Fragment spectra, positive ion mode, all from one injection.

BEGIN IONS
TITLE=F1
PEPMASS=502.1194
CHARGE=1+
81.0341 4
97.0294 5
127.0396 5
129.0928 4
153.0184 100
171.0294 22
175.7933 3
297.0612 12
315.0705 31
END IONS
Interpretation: Level 2: [3,4,5-trihydroxy-6-(3,4,5-trihydroxybenzoyl)oxyoxan-2-yl]methyl 3,4,5-trihydroxybenzoate | C20H20O14 | [M+NH4]+ | O=C(OCC1OC(OC(=O)c2cc(O)c(O)c(O)c2)C(O)C(O)C1O)c1cc(O)c(O)c(O)c1 Stereochemistry is not determined. Belongs to Phenylpropanoids and polyketides > Tannins.
Peaks: 297.0612 C13H13O8+ | 171.0294 C7H7O5+ | 153.0184 C7H5O4+ | 127.0396 C6H7O3+ | 97.0294 C5H5O2+

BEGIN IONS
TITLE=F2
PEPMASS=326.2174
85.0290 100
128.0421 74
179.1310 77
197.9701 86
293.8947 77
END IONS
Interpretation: Unknown.

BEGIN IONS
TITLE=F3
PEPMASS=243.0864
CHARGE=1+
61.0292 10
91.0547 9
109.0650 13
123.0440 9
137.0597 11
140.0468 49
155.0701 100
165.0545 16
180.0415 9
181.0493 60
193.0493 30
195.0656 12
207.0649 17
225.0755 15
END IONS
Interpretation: C11H15O6+; most likely C11H14O6 as [M+H]+. No structure assigned. Class: Organooxygen compounds. Confidence 0.98.
Peaks: 225.0755 C11H13O5+ | 207.0649 C11H11O4+ | 195.0656 C10H11O4+ | 193.0493 C10H9O4+ | 181.0493 C9H9O4+ | 165.0545 C9H9O3+ | 155.0701 C8H11O3+ | 140.0468 C7H8O3+• | 137.0597 C8H9O2+ | 123.0440 C7H7O2+ | 109.0650 C7H9O+ | 91.0547 C7H7+ | 61.0292 C2H5O2+
Chance of each structure for C11H14O6 [M+H]+: 2,3-dihydroxy-1-(4-hydroxy-3,5-dimethoxyphenyl)propan-1-one, COc1cc(C(=O)C(O)CO)cc(OC)c1O: 0.48 | methyl 2-hydroxy-2-(4-hydroxy-3,5-dimethoxyphenyl)acetate, COC(=O)C(O)c1cc(OC)c(O)c(OC)c1: 0.04 | other: 0.48

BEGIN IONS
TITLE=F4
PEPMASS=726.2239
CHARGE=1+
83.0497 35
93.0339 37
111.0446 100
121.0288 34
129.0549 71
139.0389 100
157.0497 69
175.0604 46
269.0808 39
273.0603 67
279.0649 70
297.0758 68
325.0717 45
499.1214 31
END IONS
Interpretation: C32H40NO18+; most likely C32H36O18 as [M+NH4]+. No structure assigned. Confidence 0.97.
Peaks: 325.0717 C18H13O6+ | 297.0758 C17H13O5+ | 279.0649 C17H11O4+ | 273.0603 C11H13O8+ | 269.0808 C16H13O4+ | 175.0604 C7H11O5+ | 157.0497 C7H9O4+ | 139.0389 C7H7O3+ | 129.0549 C6H9O3+ | 121.0288 C7H5O2+ | 111.0446 C6H7O2+ | 93.0339 C6H5O+ | 83.0497 C5H7O+
Chance of each structure for C32H36O18 [M+NH4]+: O=C(OC1CC(O)(C(=O)O)CC(O)C1O)C1C(C(=O)OC2CC(O)(C(=O)O)CC(O)C2O)C(c2ccc(O)c(O)c2)C1c1ccc(O)c(O)c1: 0.14 | other: 0.86

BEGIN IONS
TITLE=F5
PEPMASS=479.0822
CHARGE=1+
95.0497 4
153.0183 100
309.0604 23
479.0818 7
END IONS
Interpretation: The ion is C21H19O13+. Confidence 1.00.
Peaks: 479.0818 C21H19O13+ precursor | 309.0604 C14H13O8+ | 153.0183 C7H5O4+ | 95.0497 C6H7O+

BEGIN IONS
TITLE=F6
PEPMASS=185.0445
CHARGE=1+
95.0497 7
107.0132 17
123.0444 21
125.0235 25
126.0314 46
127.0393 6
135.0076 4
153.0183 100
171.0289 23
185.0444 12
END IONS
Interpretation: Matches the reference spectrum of Methylgallate. Formula C8H8O5, ion [M+H]+, structure COC(=O)c1cc(O)c(O)c(O)c1. (Benzene and substituted derivatives).
Peaks: 185.0444 C8H9O5+ precursor | 171.0289 C7H7O5+ | 153.0183 C7H5O4+ | 127.0393 C6H7O3+ (piece *c1cc(O)c(O)c(O)c1) | 126.0314 C6H6O3+• | 125.0235 C6H5O3+ (piece *c1cc(O)c(O)c(O)c1) | 123.0444 C7H7O2+ | 95.0497 C6H7O+

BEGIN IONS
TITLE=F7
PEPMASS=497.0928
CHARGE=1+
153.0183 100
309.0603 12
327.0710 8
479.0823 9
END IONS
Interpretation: [M+H]+ of 3,4-di-O-galloylquinic acid (C21H20O14); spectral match. Oc1c(O)cc(C(=O)OC2CC(O)(C(=O)O)CC(O)C2OC(=O)c2cc(O)c(O)c(O)c2)cc1O. Compound class: Organic oxygen compounds / Organooxygen compounds.
Peaks: 327.0710 C14H15O9+ | 309.0603 C14H13O8+ | 153.0183 C7H5O4+ (piece *C(=O)c1cc(O)c(O)c(O)c1)

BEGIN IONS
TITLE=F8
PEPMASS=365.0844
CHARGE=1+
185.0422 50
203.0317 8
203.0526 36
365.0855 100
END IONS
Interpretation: The ion is C15H18NaO9+. Confidence 1.00.
Peaks: 365.0855 C15H18NaO9+ precursor | 203.0526 C6H12NaO6+ | 203.0317 C9H8NaO4+ | 185.0422 C6H10NaO5+
Chance of each structure for C15H18O9 [M+Na]+: Caffeic acid hexoside, O=C(C=Cc1ccc(O)c(O)c1)OC1OC(CO)C(O)C(O)C1O: 0.11 | Caffeic acid 3-glucoside, O=C(O)C=Cc1ccc(O)c(OC2OC(CO)C(O)C(O)C2O)c1: 0.05 | other: 0.84

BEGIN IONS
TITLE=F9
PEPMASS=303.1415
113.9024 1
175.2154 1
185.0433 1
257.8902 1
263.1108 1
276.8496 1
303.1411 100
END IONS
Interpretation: Not annotated.

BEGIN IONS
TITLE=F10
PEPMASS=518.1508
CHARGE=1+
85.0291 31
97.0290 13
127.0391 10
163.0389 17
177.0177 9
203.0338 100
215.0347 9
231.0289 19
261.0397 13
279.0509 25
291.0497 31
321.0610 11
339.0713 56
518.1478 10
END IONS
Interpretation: C21H28NO14+; most likely C21H24O14 as [M+NH4]+. No structure assigned. Confidence 0.98.
Peaks: 518.1478 C21H28NO14+ precursor | 339.0713 C15H15O9+ | 321.0610 C15H13O8+ | 291.0497 C14H11O7+ | 279.0509 C13H11O7+ | 261.0397 C13H9O6+ | 231.0289 C12H7O5+ | 215.0347 C12H7O4+ | 203.0338 C11H7O4+ | 163.0389 C9H7O3+ | 127.0391 C6H7O3+ | 97.0290 C5H5O2+ | 85.0291 C4H5O2+

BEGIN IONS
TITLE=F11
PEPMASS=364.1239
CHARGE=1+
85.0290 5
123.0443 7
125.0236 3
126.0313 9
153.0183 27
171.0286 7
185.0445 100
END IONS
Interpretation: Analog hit: [3,4,5-trihydroxy-6-(hydroxymethyl)oxan-2-yl] 3-hydroxy-4,5-dimethoxybenzoate | COc1cc(C(=O)OC2OC(CO)C(O)C(O)C2O)cc(O)c1OC | [M+NH4]+ | delta -14.0157 | -CH2. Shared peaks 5, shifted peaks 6. Ion C14H22NO10+, neutral C14H18O10. Most simply one CH2 fewer (demethylated form or lower homolog), position undetermined. Treat the relationship as a lead only.
Peaks: 185.0445 C8H9O5+ | 171.0286 C7H7O5+ | 153.0183 C7H5O4+ | 125.0236 C6H5O3+ | 123.0443 C7H7O2+ | 85.0290 C4H5O2+

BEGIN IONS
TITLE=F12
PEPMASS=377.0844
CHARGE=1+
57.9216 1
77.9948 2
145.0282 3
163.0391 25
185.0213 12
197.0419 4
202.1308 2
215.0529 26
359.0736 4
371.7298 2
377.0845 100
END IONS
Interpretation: Neutral formula C16H18O9 ([M+Na]+); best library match Chlorogenic Acid, SMILES O=C(C=Cc1ccc(O)c(O)c1)OC1CC(O)(C(=O)O)CC(O)C1O. Compound class: Organooxygen compounds.
Peaks: 377.0845 C16H18NaO9+ precursor | 359.0736 C16H16NaO8+ | 215.0529 C7H12NaO6+ | 197.0419 C7H10NaO5+ | 185.0213 C9H6NaO3+ | 163.0391 C9H7O3+ caffeoyl acylium
